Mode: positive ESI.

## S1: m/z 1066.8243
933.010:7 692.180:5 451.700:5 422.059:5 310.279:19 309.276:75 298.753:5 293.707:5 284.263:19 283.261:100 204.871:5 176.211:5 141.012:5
Not annotated. tR 1111 s.

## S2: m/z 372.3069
356.301:7 355.300:26 354.298:82[C21H40NO3+ (loss of H2O)] 147.064:11[C6H11O4+] 129.053:27[C6H9O3+] 128.130:6 122.080:98[C4H12NO3+] 111.043:23[C6H7O2+] 104.070:100[C4H10NO2+] 101.059:22[C5H9O2+] 97.101:8[C7H13+] 95.085:6[C7H11+] 92.044:26 89.060:7 86.060:11[C4H8NO+] 73.028:5[C3H5O2+] 71.086:7[C5H11+] 57.070:7[C4H9+] 56.050:25[C3H6N+]
Composition C21H42NO4+; not identified further. (p = 0.93). tR 1146 s.

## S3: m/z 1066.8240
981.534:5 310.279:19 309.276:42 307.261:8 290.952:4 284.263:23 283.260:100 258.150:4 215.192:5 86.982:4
Unassigned. tR 1147 s.

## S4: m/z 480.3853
350.333:6 334.166:6 155.069:10[C8H11O3+] 153.053:38[C8H9O3+] 145.049:10[C6H9O4+] 133.084:6 115.038:36[C5H7O3+] 103.039:10[C4H7O3+] 97.028:100[C5H5O2+] 93.054:8[C3H9O3+] 92.045:16 87.044:23[C4H7O2+] 85.101:58[C6H13+] 82.989:15 75.044:45[C3H7O2+] 73.028:9[C3H5O2+] 71.086:71[C5H11+] 69.034:24[C4H5O+] 68.997:7[C3HO2+] 57.070:64[C4H9+] 57.034:30[C3H5O+]
C25H54NO7+; most likely C25H50O7 as [M+NH4]+. No structure assigned. (p = 0.93). tR 1151 s.
Candidates for C25H50O7 [M+NH4]+, with the chance of each: 19% sacrotride A, CCCCCCC(C)CCCCCCCCCOCC(O)COC1C(O)C(O)C(O)C1O; 81% something else

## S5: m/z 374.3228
357.316:11 356.313:59[C21H42NO3+ (loss of H2O)] 354.298:11 269.300:13 268.298:100[C18H38N+] 143.957:5 129.053:8[C6H9O3+] 122.080:80[C4H12NO3+] 118.049:12[C4H8NO3+] 111.043:7[C6H7O2+] 106.049:9[C3H8NO3+] 104.070:76[C4H10NO2+] 101.060:6[C5H9O2+] 97.101:11[C7H13+] 88.064:6 88.039:5[C3H6NO2+] 86.060:7[C4H8NO+] 83.085:13[C6H11+] 71.085:5[C5H11+] 71.054:5 69.070:8[C5H9+] 59.089:4 57.070:8[C4H9+] 56.050:10[C3H6N+] 55.055:8[C4H7+]
C21H44NO4+; most likely C21H43NO4 as [M+H]+. No structure assigned. Class: Fatty Acyls. (p = 0.91). tR 1160 s.
Candidates for C21H43NO4 [M+H]+, with the chance of each: 10% CCCCCCCCCCCCCCCCC(=O)NC(CO)(CO)CO; 90% something else

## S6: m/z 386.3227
369.315:21 368.312:54[C22H42NO3+ (loss of H2O)] 333.850:5 182.045:6 166.882:4 160.803:7 147.064:49[C6H11O4+] 133.085:10 129.054:82[C6H9O3+] 123.116:5[C9H15+] 122.080:79[C4H12NO3+] 111.044:25[C6H7O2+] 104.070:100[C4H10NO2+] 101.059:38[C5H9O2+] 92.044:19 89.060:32 86.060:22[C4H8NO+] 71.086:25[C5H11+] 59.069:4 57.070:8[C4H9+] 57.034:8[C3H5O+] 56.050:22[C3H6N+]
Composition C22H44NO4+; not identified further. Class: Fatty Acyls. (p = 0.94). tR 1161 s.

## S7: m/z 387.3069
253.794:5 240.207:4 147.064:75[C6H11O4+] 133.085:15 129.054:100[C6H9O3+] 111.043:48[C6H7O2+] 101.059:42[C5H9O2+] 89.060:36 71.086:27[C5H11+] 57.070:20[C4H9+]
C22H43O5+; most likely C22H42O5 as [M+H]+. No structure assigned. Class: Fatty Acyls. (p = 0.94). tR 1172 s.

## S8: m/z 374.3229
356.312:62[C21H42NO3+ (loss of H2O)] 130.057:8 122.080:95[C4H12NO3+] 109.100:5[C8H13+] 104.070:100[C4H10NO2+] 101.059:5[C5H9O2+] 100.938:5 86.060:12[C4H8NO+] 81.070:5[C6H9+] 67.037:5 57.070:7[C4H9+] 56.050:22[C3H6N+]
C21H44NO4+; most likely C21H43NO4 as [M+H]+. No structure assigned. Class: Fatty Acyls. (p = 0.94). tR 1182 s.
Candidates for C21H43NO4 [M+H]+, with the chance of each: 10% CCCCCCCCCCCCCCCCC(=O)NC(CO)(CO)CO; 90% something else

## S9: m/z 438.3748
133.085:41 92.044:11 89.059:100 87.044:6[C4H7O2+] 71.086:5[C5H11+]
C23H52NO6+; most likely C23H48O6 as [M+NH4]+. No structure assigned. Class: Organooxygen compounds. (p = 0.93). tR 1195 s.
Candidates for C23H48O6 [M+NH4]+, with the chance of each: 28% 2-[2-[2-[2-(2-tridecoxyethoxy)ethoxy]ethoxy]ethoxy]ethanol, CCCCCCCCCCCCCOCCOCCOCCOCCOCCO; 72% something else

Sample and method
Organism or sample type: Entotheonella (enriched from Theonella swinhoei)
Acquired on: Q Exactive
Study design: Extracts of the marine sponge Theonella swinhoei (yellow chemotype) were compared with extracts of Entotheonella-enriched cell fractions obtained by differential centrifugation. The aim was to show which sponge natural products are associated with the Entotheonella symbiont.
Data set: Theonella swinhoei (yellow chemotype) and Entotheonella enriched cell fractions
